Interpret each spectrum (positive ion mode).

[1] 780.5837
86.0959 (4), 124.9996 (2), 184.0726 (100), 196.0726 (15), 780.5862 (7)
C45H83NO7P+; most likely C45H82NO7P as [M+H]+. No structure assigned. Elutes at 19.8 min.
Assigned peaks: 196.0726 = C6H15NO4P+; 780.5862 = C45H83NO7P+ (precursor)

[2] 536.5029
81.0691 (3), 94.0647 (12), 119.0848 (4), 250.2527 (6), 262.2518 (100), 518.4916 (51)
C34H66NO3+; most likely C34H65NO3 as [M+H]+. No structure assigned. Elutes at 21.3 min.
Assigned peaks: 94.0647 = C6H8N+; 250.2527 = C17H32N+; 262.2518 = C18H32N+; 518.4916 = C34H64NO2+

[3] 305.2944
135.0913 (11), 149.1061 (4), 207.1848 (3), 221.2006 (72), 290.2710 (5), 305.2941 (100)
The ion is C20H37N2+. Elutes at 18.5 min.
Assigned peaks: 135.0913 = C8H11N2+; 207.1848 = C13H23N2+; 221.2006 = C14H25N2+; 305.2941 = C20H37N2+ (precursor)

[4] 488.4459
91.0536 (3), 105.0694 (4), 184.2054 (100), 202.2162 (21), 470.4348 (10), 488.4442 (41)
Tentative composition C32H58NO2+. Elutes at 19.2 min.
Assigned peaks: 105.0694 = C8H9+; 184.2054 = C12H26N+; 202.2162 = C12H28NO+; 470.4348 = C32H56NO+; 488.4442 = C32H58NO2+ (precursor)

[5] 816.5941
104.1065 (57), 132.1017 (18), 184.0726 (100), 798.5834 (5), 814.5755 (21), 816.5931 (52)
Level 3: PC O-40:8 | C48H82NO7P | [M+H]+. Elutes at 20.2 min.
Assigned peaks: 104.1065 = C5H14NO+; 132.1017 = C6H14NO2+; 798.5834 = C48H81NO6P+; 816.5931 = C48H83NO7P+ (precursor)

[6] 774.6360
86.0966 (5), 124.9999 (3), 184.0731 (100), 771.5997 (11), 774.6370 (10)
Level 3: PC O-36:1 | C44H88NO7P | [M+H]+. Elutes at 23.8 min.
Assigned peaks: 86.0966 = C5H12N+; 774.6370 = C44H89NO7P+ (precursor)

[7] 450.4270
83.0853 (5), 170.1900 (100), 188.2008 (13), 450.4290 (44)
The ion is C29H56NO2+. Elutes at 18.8 min.
Assigned peaks: 83.0853 = C6H11+; 170.1900 = C11H24N+; 188.2008 = C11H26NO+; 450.4290 = C29H56NO2+ (precursor)

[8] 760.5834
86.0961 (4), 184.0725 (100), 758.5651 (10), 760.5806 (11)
C42H83NO8P+; most likely C42H82NO8P as [M+H]+. No structure assigned. Likely class: Glycerophospholipids. Elutes at 20.4 min.

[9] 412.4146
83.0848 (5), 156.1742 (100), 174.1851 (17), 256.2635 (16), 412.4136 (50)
The ion is C26H54NO2+. Elutes at 19.1 min.
Assigned peaks: 83.0848 = C6H11+; 156.1742 = C10H22N+; 174.1851 = C10H24NO+; 256.2635 = C16H34NO+; 412.4136 = C26H54NO2+ (precursor)

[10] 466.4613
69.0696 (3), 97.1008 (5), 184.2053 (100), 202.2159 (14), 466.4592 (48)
The ion is C30H60NO2+. Likely class: Fatty Acyls. Elutes at 20.2 min.
Assigned peaks: 97.1008 = C7H13+; 184.2053 = C12H26N+; 202.2159 = C12H28NO+; 466.4592 = C30H60NO2+ (precursor)

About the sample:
Organism or sample type: Orbicella faveolata
Mass spectrometer: impact II
Study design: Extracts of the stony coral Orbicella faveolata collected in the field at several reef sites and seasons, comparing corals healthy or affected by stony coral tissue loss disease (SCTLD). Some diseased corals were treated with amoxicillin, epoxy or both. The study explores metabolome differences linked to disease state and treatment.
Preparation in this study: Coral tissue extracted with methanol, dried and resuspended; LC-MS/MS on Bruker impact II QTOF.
Time: Fall
Material: coral tissue extract
Setting: ECA
Health: healthy (SCTLD absent)
Treatment: amoxicillin and epoxy
Project: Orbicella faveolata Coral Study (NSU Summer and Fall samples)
